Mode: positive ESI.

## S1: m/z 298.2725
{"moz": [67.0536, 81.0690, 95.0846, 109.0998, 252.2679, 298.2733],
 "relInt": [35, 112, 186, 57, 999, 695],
 "assignment": ["", "C6H9+", "C7H11+", "C8H13+ (loss of C10H23NO2)", "C17H34N+ (loss of CH2O2)", "C18H36NO2+ precursor"]}
Best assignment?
Likely formula C18H35NO2 ([M+H]+, ion C18H36NO2+). Eluted at 11.1 min.
Possible structures for C18H35NO2 [M+H]+ (probability): 0.41 2-aminooctadec-9-enoic acid, CCCCCCCCC=CCCCCCCC(N)C(=O)O; 0.06 6-dodecylpiperidine-2-carboxylic acid, CCCCCCCCCCCCC1CCCC(C(=O)O)N1; 0.53 other

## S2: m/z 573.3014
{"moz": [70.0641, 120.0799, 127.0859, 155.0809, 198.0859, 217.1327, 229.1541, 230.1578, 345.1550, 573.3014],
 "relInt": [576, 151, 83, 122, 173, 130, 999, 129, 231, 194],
 "assignment": ["C4H8N+", "C8H10N+", "C6H11N2O+", "C7H11N2O2+", "C8H12N3O3+", "C13H17N2O+", "C11H21N2O3+", "", "", "C28H41N6O7+ precursor"]}
Annotation?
Likely formula C28H40N6O7 ([M+H]+, ion C28H41N6O7+). Eluted at 6.4 min.

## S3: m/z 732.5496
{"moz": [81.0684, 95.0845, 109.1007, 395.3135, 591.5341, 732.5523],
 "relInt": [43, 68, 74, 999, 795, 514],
 "assignment": ["", "C7H11+", "C8H13+", "C24H43O4+", "", "C40H79NO8P+ precursor"]}
Which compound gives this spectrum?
[M+H]+ of PE 35:1, C40H78NO8P (rule-based lipid annotation). Eluted at 17.5 min.

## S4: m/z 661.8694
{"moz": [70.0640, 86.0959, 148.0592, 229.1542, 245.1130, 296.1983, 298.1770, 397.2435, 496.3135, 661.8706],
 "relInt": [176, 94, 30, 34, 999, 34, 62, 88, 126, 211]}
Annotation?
Unknown. Eluted at 6.6 min.

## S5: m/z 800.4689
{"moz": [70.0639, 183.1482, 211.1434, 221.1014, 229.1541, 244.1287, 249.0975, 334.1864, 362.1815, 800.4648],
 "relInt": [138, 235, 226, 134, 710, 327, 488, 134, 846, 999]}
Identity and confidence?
No annotation. Eluted at 6.7 min.

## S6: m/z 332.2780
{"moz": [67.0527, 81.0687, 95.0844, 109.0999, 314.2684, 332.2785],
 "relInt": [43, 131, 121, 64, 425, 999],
 "assignment": ["", "C6H9+", "C7H11+", "C8H13+", "C18H36NO3+ (loss of H2O)", "C18H38NO4+ precursor"]}
What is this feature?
Ion formula C18H38NO4+; adduct and structure open. Eluted at 8.2 min.

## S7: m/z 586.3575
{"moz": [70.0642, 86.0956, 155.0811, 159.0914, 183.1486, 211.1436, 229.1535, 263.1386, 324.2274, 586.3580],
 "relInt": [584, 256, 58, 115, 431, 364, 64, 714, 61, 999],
 "assignment": ["C4H8N+", "C5H12N+", "C7H11N2O2+", "C10H11N2+", "", "C11H19N2O2+", "C11H21N2O3+", "C14H19N2O3+", "C17H30N3O3+", "C31H48N5O6+ precursor"]}
What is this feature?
Likely formula C31H47N5O6 ([M+H]+, ion C31H48N5O6+). Eluted at 6.7 min.
Possible structures for C31H47N5O6 [M+H]+ (probability): 0.27 CC(C)CC(N)C(=O)N1CCCC1C(=O)NC(CC(C)C)C(=O)N1CCCC1C(=O)NC(Cc1ccccc1)C(=O)O; 0.06 CCC(C)C(NC(=O)C1CCCN1C(=O)C(N)CC(C)C)C(=O)N1CCCC1C(=O)NC(Cc1ccccc1)C(=O)O (in silico); 0.03 CCC(C)C(N)C(=O)N1CCCC1C(=O)NC(CC(C)C)C(=O)N1CCCC1C(=O)NC(Cc1ccccc1)C(=O)O (in silico); 0.64 other

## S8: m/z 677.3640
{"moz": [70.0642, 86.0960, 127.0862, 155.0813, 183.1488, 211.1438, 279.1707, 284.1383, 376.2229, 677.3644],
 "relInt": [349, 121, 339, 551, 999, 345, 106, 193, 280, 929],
 "assignment": ["C4H8N+", "C5H12N+", "C6H11N2O+", "C7H11N2O2+", "", "C11H19N2O2+", "C18H21N3+•", "C16H18N3O2+", "", "C36H49N6O7+ precursor"]}
What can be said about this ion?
Likely formula C36H48N6O7 ([M+H]+, ion C36H49N6O7+). Class: Polypeptides. Eluted at 6.9 min.
Possible structures for C36H48N6O7 [M+H]+ (probability): 0.11 CC(C)CC(NC(=O)C1CCCN1C(=O)C(Cc1ccccc1)NC(=O)C1CCCN1C(=O)CN)C(=O)NC(Cc1ccccc1)C(=O)O (in silico); 0.05 CCC(C)C(NC(=O)C1CCCN1C(=O)C(Cc1ccccc1)NC(=O)C1CCCN1C(=O)CN)C(=O)NC(Cc1ccccc1)C(=O)O (in silico); 0.84 other

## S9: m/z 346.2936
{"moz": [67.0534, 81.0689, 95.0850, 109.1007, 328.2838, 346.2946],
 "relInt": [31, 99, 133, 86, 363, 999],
 "assignment": ["C5H7+", "C6H9+", "C7H11+", "C8H13+", "C19H38NO3+ (loss of H2O)", "C19H40NO4+ precursor"]}
What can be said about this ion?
Ion formula C19H40NO4+; adduct and structure open. Eluted at 8.8 min.

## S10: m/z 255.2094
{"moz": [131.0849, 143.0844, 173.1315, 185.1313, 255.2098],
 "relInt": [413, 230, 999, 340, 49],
 "assignment": ["C10H11+ (loss of C9H16)", "C11H11+ (loss of C8H16)", "C13H17+ (loss of C6H10)", "C14H17+ (loss of C5H10)", "C19H27+ precursor"]}
What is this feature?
Ion formula C19H27+; adduct and structure open. Eluted at 13.1 min.

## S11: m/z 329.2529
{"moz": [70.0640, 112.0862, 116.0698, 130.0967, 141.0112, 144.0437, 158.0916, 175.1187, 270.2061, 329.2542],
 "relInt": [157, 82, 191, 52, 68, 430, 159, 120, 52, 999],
 "assignment": ["C4H8N+", "C5H10N3+", "C5H10NO2+", "C5H12N3O+ (loss of C11H21NO2)", "", "C9H6NO+ (loss of C7H27N3O2)", "C6H12N3O2+ (loss of C10H21NO)", "C6H15N4O2+ (loss of C10H18O)", "", "C16H33N4O3+ precursor"]}
Identity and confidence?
Likely formula C16H32N4O3 ([M+H]+, ion C16H33N4O3+). Class: Carboxylic acids and derivatives. Eluted at 7.3 min.
Possible structures for C16H32N4O3 [M+H]+ (probability): 0.13 C10:0 N-Acyl Arginine, CCCCCCCCCC(=O)NC(CCCNC(=N)N)C(=O)O (in silico); 0.87 other

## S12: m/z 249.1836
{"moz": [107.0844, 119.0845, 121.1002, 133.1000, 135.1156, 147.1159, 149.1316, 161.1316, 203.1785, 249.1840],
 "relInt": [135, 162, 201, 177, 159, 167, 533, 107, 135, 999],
 "assignment": ["C8H11+ (loss of C8H14O2)", "C9H11+ (loss of C7H14O2)", "C9H13+ (loss of C7H12O2)", "C10H13+ (loss of C6H12O2)", "C10H15+ (loss of C6H10O2)", "C11H15+ (loss of C5H10O2)", "C11H17+ (loss of C5H8O2)", "C12H17+ (loss of C4H8O2)", "C15H23+ (loss of CH2O2)", "C16H25O2+ precursor"]}
What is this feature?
Ion formula C16H25O2+; adduct and structure open. Eluted at 12.0 min.

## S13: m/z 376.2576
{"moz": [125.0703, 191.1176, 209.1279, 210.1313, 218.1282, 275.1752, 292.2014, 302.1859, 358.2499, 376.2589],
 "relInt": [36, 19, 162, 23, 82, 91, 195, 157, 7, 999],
 "assignment": ["C6H9N2O+", "C11H15N2O+ (loss of C10H19NO2)", "C11H17N2O2+ (loss of C10H17NO)", "", "C12H16N3O+ (loss of C9H18O2)", "", "C16H26N3O2+ (loss of C5H8O)", "", "", "C21H34N3O3+ precursor"]}
What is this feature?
Ion formula C21H34N3O3+; adduct and structure open. Class: Benzene and substituted derivatives. Eluted at 9.5 min.

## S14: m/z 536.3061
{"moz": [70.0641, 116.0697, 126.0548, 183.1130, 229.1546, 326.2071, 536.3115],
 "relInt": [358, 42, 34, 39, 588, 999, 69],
 "assignment": ["C4H8N+", "C5H10NO2+", "", "", "", "C18H30O5+•", "C26H42N5O7+ precursor"]}
Which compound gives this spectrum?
Likely formula C26H41N5O7 ([M+H]+, ion C26H42N5O7+). Class: Polypeptides. Eluted at 6.4 min.
Possible structures for C26H41N5O7 [M+H]+ (probability): 0.08 CC(C)CC(NC(=O)C1CCCN1C(=O)C1CCCN1C(=O)C(NC(=O)C1CCC(=O)N1)C(C)C)C(=O)O (in silico); 0.05 CCC(C)C(NC(=O)C1CCCN1C(=O)C1CCCN1C(=O)C(NC(=O)C1CCC(=O)N1)C(C)C)C(=O)O (in silico); 0.87 other

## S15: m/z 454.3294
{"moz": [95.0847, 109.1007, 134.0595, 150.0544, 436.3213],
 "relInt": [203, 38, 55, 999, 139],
 "assignment": ["C7H11+", "", "C8H8NO+", "C8H8NO2+", ""]}
What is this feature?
Likely formula C29H43NO3 ([M+H]+, ion C29H44NO3+). Class: Prenol lipids. Eluted at 13.5 min.

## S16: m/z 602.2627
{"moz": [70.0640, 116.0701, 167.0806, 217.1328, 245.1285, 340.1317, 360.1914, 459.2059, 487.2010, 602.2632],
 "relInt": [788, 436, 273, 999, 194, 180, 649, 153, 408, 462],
 "assignment": ["C4H8N+", "C5H10NO2+", "C8H11N2O2+", "C13H17N2O+", "", "C15H22N3O4S+", "", "", "", "C29H40N5O7S+ precursor"]}
Identity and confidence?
Likely formula C29H39N5O7S ([M+H]+, ion C29H40N5O7S+). Class: Polypeptides. Eluted at 6.3 min.
Possible structures for C29H39N5O7S [M+H]+ (probability): 0.17 CSCCC(NC(=O)C1CCC(=O)N1)C(=O)N1CCCC1C(=O)NC(Cc1ccccc1)C(=O)N1CCCC1C(=O)O (in silico); 0.83 other

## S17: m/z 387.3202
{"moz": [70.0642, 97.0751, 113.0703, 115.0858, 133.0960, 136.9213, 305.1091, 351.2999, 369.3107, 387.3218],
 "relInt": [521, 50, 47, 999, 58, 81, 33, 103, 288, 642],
 "assignment": ["C4H8N+", "", "C5H9N2O+", "C5H11N2O+", "C5H13N2O2+", "", "", "C21H39N2O2+ (loss of 2 H2O)", "C21H41N2O3+ (loss of H2O)", "C21H43N2O4+ precursor"]}
Identity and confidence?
Tentative: 3-hydroxyhexadecanoyl ornithine (C21H42N2O4, [M+H]+), CCCCCCCCCCCCCC(O)CC(=O)NC(CCCN)C(=O)O, or a close isomer. Branching and double-bond position are not determined by this spectrum. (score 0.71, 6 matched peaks). Eluted at 10.3 min.

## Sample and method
Organism or sample type: Burkholderia multivorans
Instrument: impact II
Strain: ATCC17616
Medium: LB
Extract: solid-phase extraction
Time: 24 h
Title: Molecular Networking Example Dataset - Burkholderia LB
